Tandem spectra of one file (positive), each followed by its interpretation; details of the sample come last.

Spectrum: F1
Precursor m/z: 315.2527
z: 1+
55.0544|0.10 C4H7+
67.0543|0.11 C5H7+
69.0699|0.36 C5H9+
79.0542|0.08 C6H7+
81.0698|0.27 C6H9+
83.0489|0.10 C5H7O+
93.0697|0.26 C7H9+
95.0854|0.11 C7H11+
97.0647|0.12 C6H9O+
97.1012|0.16 C7H13+
107.0853|0.08 C8H11+
111.1168|0.09 C8H15+
114.0662|0.11
121.1012|0.60 C9H13+ (loss of C9H22O4)
139.1116|0.50 C9H15O+ (loss of C9H20O3)
149.0959|0.07 C10H13O+ (loss of C8H22O3)
203.1276|1.00 C10H19O4+ (loss of C8H16)
259.1898|0.43 C14H27O4+ (loss of C4H8)
Call: [M+H]+ of Dibutyl sebacate (C18H34O4); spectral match. CCCCOC(=O)CCCCCCCCC(=O)OCCCC. Belongs to Lipids and lipid-like molecules > Fatty Acyls. RT = 4.2 min

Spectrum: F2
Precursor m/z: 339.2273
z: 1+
81.0698|0.02 C6H9+
84.0806|0.07 C5H10N+
85.0647|0.01 C5H9O+
91.0541|0.01 C7H7+
95.0493|0.01 C6H7O+
96.0678|0.01
109.0758|0.02 C6H9N2+
111.0798|0.02 C7H11O+
163.1225|0.04 C10H15N2+ (loss of C8H16O4)
177.1391|0.02 C11H17N2+ (loss of C7H14O4)
259.2158|0.03 C17H27N2+ (loss of CH4O4)
275.2115|0.15 C17H27N2O+ (loss of CH2O2 + H2O)
276.1954|0.08 C17H26NO2+ (loss of CH5NO2)
293.2213|0.01 C17H29N2O2+ (loss of CH2O2)
303.2065|0.18 C18H27N2O2+ (loss of 2 H2O)
321.1788|0.02
321.2168|0.31 C18H29N2O3+ (loss of H2O)
339.2271|1.00 precursor
Call: The ion is C18H31N2O4+. Confidence 0.98. RT = 4.4 min

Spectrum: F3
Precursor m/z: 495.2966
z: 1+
56.0497|0.04 C3H6N+
58.0652|0.05 C3H8N+
72.0805|0.06 C4H10N+
84.0807|0.23 C5H10N+
98.0963|0.05 C6H12N+
100.0757|0.20 C5H10NO+
112.1120|0.22 C7H14N+
113.0710|0.06 C5H9N2O+
129.1383|0.04 C7H17N2+
155.1177|0.15 C8H15N2O+
213.0906|0.07 C14H13O2+
225.0907|0.23 C15H13O2+
253.0857|0.08 C16H13O3+
271.0964|0.04 C16H15O4+
421.2128|0.06 C25H29N2O4+ (loss of C3H10N2)
466.2704|0.07 C27H36N3O4+ (loss of CH3N)
478.2694|0.05 C28H36N3O4+ (loss of NH3)
495.2958|1.00 precursor
Call: Likely formula C28H38N4O4 ([M+H]+, ion C28H39N4O4+). Class: Macrolactams. Confidence 0.97. RT = 4.2 min.
Structure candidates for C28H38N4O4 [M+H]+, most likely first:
  O=C1CC2NCCCNCCCCN(CCCN1)C(=O)CCc1ccc(O)c(c1)Oc1ccc2cc1 (in silico) (17%)
  O=C1CC2NCCCNCCCCN(CCCN1)C(=O)C(Cc1ccc(O)cc1)c1cc2ccc1O (in silico) (3%)
  none of these (80%)

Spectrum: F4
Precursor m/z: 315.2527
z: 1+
55.0544|0.15 C4H7+
69.0699|0.37 C5H9+
70.0651|0.40
79.0542|0.15 C6H7+
81.0698|0.29 C6H9+
93.0698|0.27 C7H9+
95.0854|0.15 C7H11+
97.0646|0.11 C6H9O+
97.1011|0.20 C7H13+
111.1168|0.08 C8H15+
114.0662|0.09
121.1011|0.62 C9H13+ (loss of C9H22O4)
139.1118|0.61 C9H15O+ (loss of C9H20O3)
149.0962|0.09 C10H13O+ (loss of C8H22O3)
156.1019|0.12
184.0970|0.10
203.1277|1.00 C10H19O4+ (loss of C8H16)
259.1897|0.39 C14H27O4+ (loss of C4H8)
Call: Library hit: Dibutyl sebacate; C18H34O4; [M+H]+; CCCCOC(=O)CCCCCCCCC(=O)OCCCC. Class: Fatty Acyls. RT = 4.2 min

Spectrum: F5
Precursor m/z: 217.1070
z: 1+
55.0545|0.39 C4H7+ (loss of C6H10O5)
59.0493|0.07 C3H7O+ (loss of C7H10O4)
70.0651|0.06
72.0806|0.07
83.0490|0.55 C5H7O+ (loss of C5H10O4)
87.0441|0.06 C4H7O2+ (loss of C6H10O3)
89.0595|0.20 C4H9O2+ (loss of C6H8O3)
91.0614|0.08
101.0598|0.28 C5H9O2+ (loss of C5H8O3)
111.0440|0.94 C6H7O2+ (loss of C4H10O3)
113.0599|0.10 C6H9O2+ (loss of C4H8O3)
127.0752|0.07 C7H11O2+ (loss of C3H6O3)
129.0547|0.28 C6H9O3+ (loss of C4H8O2)
155.0701|1.00 C8H11O3+ (loss of C2H6O2)
171.1177|0.06
173.0807|0.89 C8H13O4+ (loss of C2H4O)
199.0966|0.08 C10H15O4+ (loss of H2O)
217.1068|0.88 precursor
Call: The ion is C10H17O5+. Confidence 0.99. RT = 4.3 min

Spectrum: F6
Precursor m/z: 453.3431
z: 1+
55.0545|0.14 C4H7+
69.0699|0.05 C5H9+
83.0852|0.07 C6H11+
84.0807|0.05 C5H10N+
86.0962|0.06 C5H12N+
96.0806|0.10 C6H10N+
100.0756|0.15 C5H10NO+
100.1119|0.50 C6H14N+
113.1071|0.08 C6H13N2+
114.0913|0.22 C6H12NO+
120.0809|0.05 C8H10N+
146.0811|0.08 C6H12NO3+
182.1539|0.13 C11H20NO+
209.1643|0.23 C12H21N2O+
210.1481|0.11 C12H20NO2+
226.1916|0.05 C12H24N3O+
435.3315|0.18 C24H43N4O3+ (loss of H2O)
453.3426|1.00 precursor
Call: The ion is C24H45N4O4+. Class: Lactams. Confidence 0.99. RT = 4.3 min

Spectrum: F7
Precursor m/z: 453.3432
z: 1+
69.0698|0.17 C5H9+
79.0542|0.05 C6H7+
96.0807|0.38 C6H10N+
113.1072|0.22 C6H13N2+
114.0913|0.89 C6H12NO+
209.1646|0.39 C12H21N2O+
226.1912|0.11 C12H24N3O+
227.1749|0.06 C12H23N2O2+
228.1589|0.10 C12H22NO3+
322.2484|0.22 C18H32N3O2+ (loss of C6H13NO2)
435.3321|0.32 C24H43N4O3+ (loss of H2O)
453.3427|1.00 precursor
Call: The ion is C24H45N4O4+. Class: Lactams. Confidence 0.99. RT = 4.1 min

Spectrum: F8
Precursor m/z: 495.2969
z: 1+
56.0497|0.06 C3H6N+
70.0652|0.06 C4H8N+
72.0808|0.08 C4H10N+
84.0806|0.30 C5H10N+
86.0963|0.06 C5H12N+
91.0676|0.06
98.0959|0.08 C6H12N+
100.0754|0.16 C5H10NO+
112.1122|0.26 C7H14N+
129.1383|0.09 C7H17N2+
155.1180|0.15 C8H15N2O+
225.0903|0.27 C15H13O2+
253.0861|0.06 C16H13O3+
271.0957|0.07 C16H15O4+
421.2145|0.06
466.2709|0.09 C27H36N3O4+ (loss of CH3N)
478.2695|0.06 C28H36N3O4+ (loss of NH3)
495.2964|1.00 precursor
Call: Likely formula C28H38N4O4 ([M+H]+, ion C28H39N4O4+). Class: Macrolactams. Confidence 0.95. RT = 4.3 min.
Structure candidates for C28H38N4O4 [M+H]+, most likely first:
  O=C1CC2NCCCNCCCCN(CCCN1)C(=O)CCc1ccc(O)c(c1)Oc1ccc2cc1 (in silico) (17%)
  O=C1CC2NCCCNCCCCN(CCCN1)C(=O)C(Cc1ccc(O)cc1)c1cc2ccc1O (in silico) (3%)
  none of these (80%)

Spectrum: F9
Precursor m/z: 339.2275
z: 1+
81.0698|0.02 C6H9+
84.0806|0.02 C5H10N+
95.0605|0.02 C5H7N2+
96.0678|0.02
109.0760|0.02 C6H9N2+
136.0995|0.02
177.1384|0.06 C11H17N2+ (loss of C7H14O4)
205.1336|0.02 C12H17N2O+ (loss of C6H14O3)
247.2165|0.02 C16H27N2+ (loss of C2H4O4)
259.2160|0.03 C17H27N2+ (loss of CH4O4)
275.2113|0.15 C17H27N2O+ (loss of CH2O2 + H2O)
293.2214|0.02 C17H29N2O2+ (loss of CH2O2)
303.2061|0.23 C18H27N2O2+ (loss of 2 H2O)
321.2168|0.41 C18H29N2O3+ (loss of H2O)
339.2271|1.00 precursor
Call: The ion is C18H31N2O4+. Confidence 0.98. RT = 4.3 min

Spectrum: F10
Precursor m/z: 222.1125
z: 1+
58.0653|0.52 C3H8N+ (loss of C9H8O3)
59.0730|0.05
91.0652|0.15
107.0489|0.11 C7H7O+ (loss of C5H9NO2)
118.0414|0.14 C8H6O+•
119.0491|0.44 C8H7O+ (loss of C4H9NO2)
134.0596|0.03 C8H8NO+ (loss of C4H8O2)
135.0441|0.35 C8H7O2+ (loss of C4H9NO)
157.9742|0.03
162.0549|0.68 C9H8NO2+ (loss of C3H8O)
163.0389|0.16 C9H7O3+ (loss of C3H9N)
178.1226|0.29 C11H16NO+ (loss of CO2)
190.0490|0.07
222.1122|1.00 precursor
Call: The ion is C12H16NO3+. Confidence 0.98. RT = 4.3 min

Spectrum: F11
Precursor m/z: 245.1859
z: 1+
55.0545|0.11 C4H7+ (loss of C8H18N2O3)
69.0698|0.05 C5H9+ (loss of C7H16N2O3)
72.0807|1.00 C4H10N+ (loss of C8H15NO3)
79.0542|0.05 C6H7+ (loss of C6H18N2O3)
86.0963|0.80 C5H12N+ (loss of C7H13NO3)
93.0699|0.04 C7H9+ (loss of C5H16N2O3)
121.1009|0.11 C9H13+ (loss of C3H12N2O3)
132.1017|0.07 C6H14NO2+ (loss of C6H11NO)
139.1118|0.06 C9H15O+ (loss of C3H10N2O2)
146.1175|0.42 C7H16NO2+ (loss of C5H9NO)
159.0914|0.07
245.1856|0.15 precursor
Call: Likely formula C12H24N2O3 ([M+H]+, ion C12H25N2O3+). Class: Carboxylic acids and derivatives. Confidence 0.99. RT = 4.1 min

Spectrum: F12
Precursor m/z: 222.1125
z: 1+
58.0653|0.08 C3H8N+ (loss of C9H8O3)
119.0492|0.07 C8H7O+ (loss of C4H9NO2)
135.0439|0.04 C8H7O2+ (loss of C4H9NO)
162.0548|1.00 C9H8NO2+ (loss of C3H8O)
190.0497|0.11
222.1120|0.12 precursor
Call: The ion is C12H16NO3+. Confidence 0.98. RT = 4.1 min

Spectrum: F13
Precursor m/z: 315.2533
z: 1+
55.0544|0.13 C4H7+
67.0543|0.13 C5H7+
69.0698|0.37 C5H9+
70.0651|0.28
79.0541|0.11 C6H7+
81.0698|0.26 C6H9+
93.0698|0.25 C7H9+
95.0856|0.17 C7H11+
97.0645|0.14 C6H9O+
97.1009|0.19 C7H13+
107.0854|0.07 C8H11+
116.0704|0.07
121.1011|0.50 C9H13+ (loss of C9H22O4)
139.1116|0.54 C9H15O+ (loss of C9H20O3)
149.0960|0.10 C10H13O+ (loss of C8H22O3)
203.1277|1.00 C10H19O4+ (loss of C8H16)
255.0650|0.09
259.1901|0.39 C14H27O4+ (loss of C4H8)
Call: [M+H]+ of Dibutyl sebacate (C18H34O4); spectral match. CCCCOC(=O)CCCCCCCCC(=O)OCCCC. Belongs to Fatty Acyls. RT = 4.3 min

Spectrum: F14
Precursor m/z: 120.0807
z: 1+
55.9452|0.03
79.9242|0.04
93.0697|0.09 C7H9+ (loss of HCN)
103.0542|0.33 C8H7+ (loss of NH3)
120.0807|1.00 precursor
Call: The ion is C8H10N+. Confidence 1.00. RT = 4.2 min

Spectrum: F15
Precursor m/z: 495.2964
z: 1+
56.0497|0.04 C3H6N+
58.0652|0.05 C3H8N+
70.0650|0.05 C4H8N+
72.0806|0.06 C4H10N+
84.0807|0.26 C5H10N+
86.0965|0.04 C5H12N+
98.0963|0.06 C6H12N+
100.0756|0.16 C5H10NO+
112.1120|0.27 C7H14N+
113.0710|0.05 C5H9N2O+
155.1174|0.13 C8H15N2O+
213.0906|0.06 C14H13O2+
225.0909|0.21 C15H13O2+
253.0859|0.06 C16H13O3+
421.2126|0.07 C25H29N2O4+ (loss of C3H10N2)
466.2666|0.09
478.2696|0.06 C28H36N3O4+ (loss of NH3)
495.2961|1.00 precursor
Call: Likely formula C28H38N4O4 ([M+H]+, ion C28H39N4O4+). Class: Macrolactams. Confidence 0.96. RT = 4.2 min.
Structure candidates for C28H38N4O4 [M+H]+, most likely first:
  O=C1CC2NCCCNCCCCN(CCCN1)C(=O)CCc1ccc(O)c(c1)Oc1ccc2cc1 (in silico) (17%)
  O=C1CC2NCCCNCCCCN(CCCN1)C(=O)C(Cc1ccc(O)cc1)c1cc2ccc1O (in silico) (3%)
  none of these (80%)

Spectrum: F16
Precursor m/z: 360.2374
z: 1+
60.0446|1.00 C2H6NO+
67.0542|0.12 C5H7+
70.0651|0.16 C4H8N+
79.0541|0.12 C6H7+
81.0697|0.19 C6H9+
84.0806|0.10 C5H10N+
86.0964|0.13 C5H12N+
91.0542|0.09 C7H7+
93.0698|0.13 C7H9+
95.0854|0.16 C7H11+
105.0698|0.12 C8H9+
109.1008|0.09 C8H13+
116.0703|0.10 C5H10NO2+
160.1334|0.09 C8H18NO2+
172.1327|0.17 C9H18NO2+ (loss of C9H16O4)
225.1118|0.10
342.2278|0.12 C18H32NO5+ (loss of H2O)
360.2415|0.40 precursor
Call: Likely formula C18H33NO6 ([M+H]+, ion C18H34NO6+). Confidence 0.87. RT = 4.3 min

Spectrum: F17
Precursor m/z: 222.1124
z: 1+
58.0653|0.52 C3H8N+ (loss of C9H8O3)
59.0731|0.06
60.0812|0.03 C3H10N+ (loss of C9H6O3)
64.9631|0.03
66.9705|0.03
91.0651|0.10
107.0490|0.08 C7H7O+ (loss of C5H9NO2)
118.0412|0.17 C8H6O+•
119.0490|0.51 C8H7O+ (loss of C4H9NO2)
120.8397|0.03
135.0437|0.35 C8H7O2+ (loss of C4H9NO)
162.0549|0.52 C9H8NO2+ (loss of C3H8O)
163.0388|0.24 C9H7O3+ (loss of C3H9N)
178.1226|0.33 C11H16NO+ (loss of CO2)
190.0502|0.05
222.1120|1.00 precursor
Call: The ion is C12H16NO3+. Confidence 1.00. RT = 4.3 min

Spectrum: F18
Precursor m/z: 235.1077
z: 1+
118.0651|0.08 C8H8N+ (loss of C4H7NO3)
145.0760|0.10 C9H9N2+ (loss of C3H6O3)
147.0915|0.30 C9H11N2+ (loss of C3H4O3)
161.1072|0.10 C10H13N2+ (loss of C2H2O3)
173.0709|0.14 C10H9N2O+ (loss of C2H6O2)
189.1021|0.13 C11H13N2O+ (loss of CH2O2)
191.0813|0.67 C10H11N2O2+ (loss of C2H4O)
217.0970|0.58 C12H13N2O2+ (loss of H2O)
235.1074|1.00 precursor
Call: The ion is C12H15N2O3+. Class: Diazanaphthalenes. Confidence 1.00. RT = 4.2 min

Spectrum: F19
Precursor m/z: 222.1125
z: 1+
58.0653|0.34 C3H8N+ (loss of C9H8O3)
59.0731|0.07
107.0489|0.08 C7H7O+ (loss of C5H9NO2)
118.0411|0.11 C8H6O+•
119.0491|0.31 C8H7O+ (loss of C4H9NO2)
134.0600|0.06 C8H8NO+ (loss of C4H8O2)
135.0439|0.27 C8H7O2+ (loss of C4H9NO)
162.0548|1.00 C9H8NO2+ (loss of C3H8O)
163.0396|0.11 C9H7O3+ (loss of C3H9N)
178.1225|0.22 C11H16NO+ (loss of CO2)
190.0500|0.12
222.1121|0.73 precursor
Call: The ion is C12H16NO3+. Confidence 0.98. RT = 4.2 min

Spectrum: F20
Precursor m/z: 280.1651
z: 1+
120.0807|0.24 C8H10N+ (loss of C6H12N2O3)
121.0840|0.15
147.0914|0.07 C9H11N2+ (loss of C5H11NO3)
149.0228|0.06 C8H5O3+ (loss of C6H17N3)
189.1018|0.06 C11H13N2O+ (loss of C3H9NO2)
191.0816|0.22 C10H11N2O2+ (loss of C4H11NO)
217.0967|0.30 C12H13N2O2+ (loss of C2H9NO)
235.1074|1.00 C12H15N2O3+ (loss of C2H7N)
Call: Best ion formula, uncertain: C14H22N3O3+. Confidence 0.86. RT = 4.2 min

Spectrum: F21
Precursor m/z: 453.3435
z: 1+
69.0698|0.19 C5H9+
70.0651|0.06 C4H8N+
79.0542|0.07 C6H7+
84.0807|0.12 C5H10N+
96.0808|0.38 C6H10N+
100.1120|0.04 C6H14N+
113.1073|0.18 C6H13N2+
114.0913|0.93 C6H12NO+
134.0963|0.06 C9H12N+
209.1647|0.47 C12H21N2O+
226.1914|0.10 C12H24N3O+
227.1748|0.07 C12H23N2O2+
228.1597|0.08 C12H22NO3+
322.2488|0.21 C18H32N3O2+ (loss of C6H13NO2)
340.2617|0.04
435.3328|0.37 C24H43N4O3+ (loss of H2O)
453.3429|1.00 precursor
Call: The ion is C24H45N4O4+. Class: Lactams. Confidence 0.99. RT = 4.2 min

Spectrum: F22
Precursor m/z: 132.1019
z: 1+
69.0699|0.04 C5H9+ (loss of CH5NO2)
72.0443|0.16 C3H6NO+ (loss of C3H8O)
86.0963|1.00 C5H12N+ (loss of CH2O2)
88.0041|0.04
Call: Likely formula C6H13NO2 ([M+H]+, ion C6H14NO2+). Class: Carboxylic acids and derivatives. Confidence 1.00. RT = 4.1 min.
Structure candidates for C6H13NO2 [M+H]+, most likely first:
  Leucine, CC(C)CC(N)C(=O)O (34%)
  Isoleucine, CCC(C)C(N)C(=O)O (4%)
  none of these (62%)

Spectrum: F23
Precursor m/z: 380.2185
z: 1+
56.0496|0.16 C3H6N+
58.0654|0.07 C3H8N+
69.0699|0.05 C5H9+
70.0651|0.11 C4H8N+
74.0599|0.31 C3H8NO+
84.0444|0.06 C4H6NO+
84.0805|0.11 C5H10N+
86.0963|0.61 C5H12N+
91.0605|0.09
101.0708|0.25 C4H9N2O+
120.0807|0.20 C8H10N+
121.0642|0.09 C8H9O+
137.0453|0.06 C4H9O5+
142.1227|0.08 C8H16NO+
143.1178|0.07 C7H15N2O+
166.0855|0.06 C9H12NO2+
187.1441|1.00 C9H19N2O2+ (loss of C10H11NO3)
215.1396|0.45 C10H19N2O3+ (loss of C9H11NO2)
Call: Likely formula C19H29N3O5 ([M+H]+, ion C19H30N3O5+). Class: Polypeptides. Confidence 0.98. RT = 4.2 min.
Structure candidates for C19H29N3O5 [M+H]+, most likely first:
  Thr-Ile-Phe, CCC(C)C(NC(=O)C(N)C(C)O)C(=O)NC(Cc1ccccc1)C(=O)O (44%)
  Thr-Leu-Phe, CC(C)CC(NC(=O)C(N)C(C)O)C(=O)NC(Cc1ccccc1)C(=O)O (7%)
  none of these (49%)

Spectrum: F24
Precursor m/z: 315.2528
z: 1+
55.0544|0.16 C4H7+
57.0701|0.09 C4H9+
67.0542|0.12 C5H7+
69.0699|0.38 C5H9+
70.0652|0.16
79.0541|0.17 C6H7+
81.0699|0.27 C6H9+
83.0490|0.09 C5H7O+
93.0700|0.28 C7H9+
95.0853|0.21 C7H11+
97.0646|0.12 C6H9O+
97.1011|0.19 C7H13+
121.1011|0.57 C9H13+ (loss of C9H22O4)
131.0854|0.08 C10H11+ (loss of C8H24O4)
139.1116|0.64 C9H15O+ (loss of C9H20O3)
156.1382|0.12
203.1276|1.00 C10H19O4+ (loss of C8H16)
259.1897|0.46 C14H27O4+ (loss of C4H8)
Call: [M+H]+ of Dibutyl sebacate (C18H34O4); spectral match. CCCCOC(=O)CCCCCCCCC(=O)OCCCC. Belongs to Fatty Acyls. RT = 4.3 min

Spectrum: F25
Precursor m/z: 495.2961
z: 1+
56.0497|0.04 C3H6N+
58.0653|0.08 C3H8N+
70.0650|0.05 C4H8N+
84.0807|0.27 C5H10N+
86.0963|0.06 C5H12N+
100.0756|0.17 C5H10NO+
112.1120|0.27 C7H14N+
113.0708|0.05 C5H9N2O+
155.1177|0.15 C8H15N2O+
213.0913|0.08 C14H13O2+
225.0907|0.21 C15H13O2+
253.0852|0.08 C16H13O3+
271.0963|0.04 C16H15O4+
421.2117|0.06 C25H29N2O4+ (loss of C3H10N2)
452.2533|0.04 C26H34N3O4+ (loss of C2H5N)
466.2697|0.10 C27H36N3O4+ (loss of CH3N)
478.2702|0.07 C28H36N3O4+ (loss of NH3)
495.2958|1.00 precursor
Call: Likely formula C28H38N4O4 ([M+H]+, ion C28H39N4O4+). Class: Macrolactams. Confidence 0.96. RT = 4.1 min.
Structure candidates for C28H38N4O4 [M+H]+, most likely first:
  O=C1CC2NCCCNCCCCN(CCCN1)C(=O)CCc1ccc(O)c(c1)Oc1ccc2cc1 (in silico) (17%)
  O=C1CC2NCCCNCCCCN(CCCN1)C(=O)C(Cc1ccc(O)cc1)c1cc2ccc1O (in silico) (3%)
  none of these (80%)

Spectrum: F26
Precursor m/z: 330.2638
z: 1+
55.0544|0.12 C4H7+
56.0497|0.05 C3H6N+
67.0542|0.09 C5H7+
70.0652|0.13 C4H8N+
72.0807|0.07 C4H10N+
79.0541|0.04 C6H7+
81.0697|0.11 C6H9+
86.0598|0.06 C4H8NO+
86.0964|0.22 C5H12N+
95.0494|0.05 C6H7O+
95.0852|0.09 C7H11+
123.0804|0.06 C8H11O+
162.1007|0.05
210.1473|0.04
268.2268|0.06 C16H30NO2+ (loss of C2H6O2)
294.2422|0.20 C18H32NO2+ (loss of 2 H2O)
312.2531|0.19 C18H34NO3+ (loss of H2O)
330.2632|1.00 precursor
Call: The ion is C18H36NO4+. Confidence 0.99. RT = 4.3 min

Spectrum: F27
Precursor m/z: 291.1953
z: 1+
55.0545|0.22 C4H7+
57.0336|0.19 C3H5O+
67.0542|0.20 C5H7+
69.0699|0.15 C5H9+
79.0541|0.32 C6H7+
81.0696|0.38 C6H9+
93.0697|0.23 C7H9+ (loss of C11H18O3)
105.0699|0.21 C8H9+ (loss of C10H18O3)
107.0855|0.26 C8H11+ (loss of C10H16O3)
109.0648|0.37 C7H9O+ (loss of C11H18O2)
117.0697|0.19 C9H9+ (loss of C9H18O3)
119.0853|0.15 C9H11+ (loss of C9H16O3)
131.0857|0.25 C10H11+ (loss of C8H16O3)
135.0801|0.52 C9H11O+ (loss of C9H16O2)
145.1010|0.16 C11H13+ (loss of C7H14O3)
217.1585|0.15
273.1840|0.38 C18H25O2+ (loss of H2O)
291.1949|1.00 precursor
Call: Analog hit: FA 18:3;O2 | [M+H-H2O]+ | delta -2.0157 | -H2. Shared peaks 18, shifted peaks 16. Ion formula C18H27O3+. The formula is firmer than the structure. RT = 4.3 min

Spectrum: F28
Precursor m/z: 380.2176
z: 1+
55.0546|0.06 C4H7+
56.0497|0.11 C3H6N+
69.0701|0.12 C5H9+
70.0652|0.08 C4H8N+
74.0599|0.38 C3H8NO+
84.0441|0.08 C4H6NO+
84.0807|0.11 C5H10N+
86.0963|0.61 C5H12N+
101.0709|0.24 C4H9N2O+
120.0807|0.21 C8H10N+
142.1227|0.13 C8H16NO+
147.0915|0.06 C9H11N2+
187.1440|1.00 C9H19N2O2+ (loss of C10H11NO3)
206.8353|0.06
215.1388|0.30 C10H19N2O3+ (loss of C9H11NO2)
221.1290|0.06 C12H17N2O2+ (loss of C7H13NO3)
230.8257|0.06
354.2117|0.06
Call: Likely formula C19H29N3O5 ([M+H]+, ion C19H30N3O5+). Class: Polypeptides. Confidence 0.96. RT = 4.2 min.
Structure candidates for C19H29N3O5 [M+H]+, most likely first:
  Thr-Ile-Phe, CCC(C)C(NC(=O)C(N)C(C)O)C(=O)NC(Cc1ccccc1)C(=O)O (44%)
  Thr-Leu-Phe, CC(C)CC(NC(=O)C(N)C(C)O)C(=O)NC(Cc1ccccc1)C(=O)O (7%)
  none of these (49%)

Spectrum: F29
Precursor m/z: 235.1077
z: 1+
118.0651|0.07 C8H8N+ (loss of C4H7NO3)
145.0762|0.09 C9H9N2+ (loss of C3H6O3)
147.0917|0.30 C9H11N2+ (loss of C3H4O3)
161.1073|0.10 C10H13N2+ (loss of C2H2O3)
173.0708|0.15 C10H9N2O+ (loss of C2H6O2)
189.1021|0.14 C11H13N2O+ (loss of CH2O2)
191.0814|0.65 C10H11N2O2+ (loss of C2H4O)
217.0970|0.54 C12H13N2O2+ (loss of H2O)
235.1075|1.00 precursor
Call: The ion is C12H15N2O3+. Class: Diazanaphthalenes. Confidence 1.00. RT = 4.2 min

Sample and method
Sample origin: Mus musculus
Mass spectrometer: Q Exactive
Extract: 70% methanol
Material: feces
Genotype: Baat knockout
Study: BAAT knockout mouse metabolome
Accession: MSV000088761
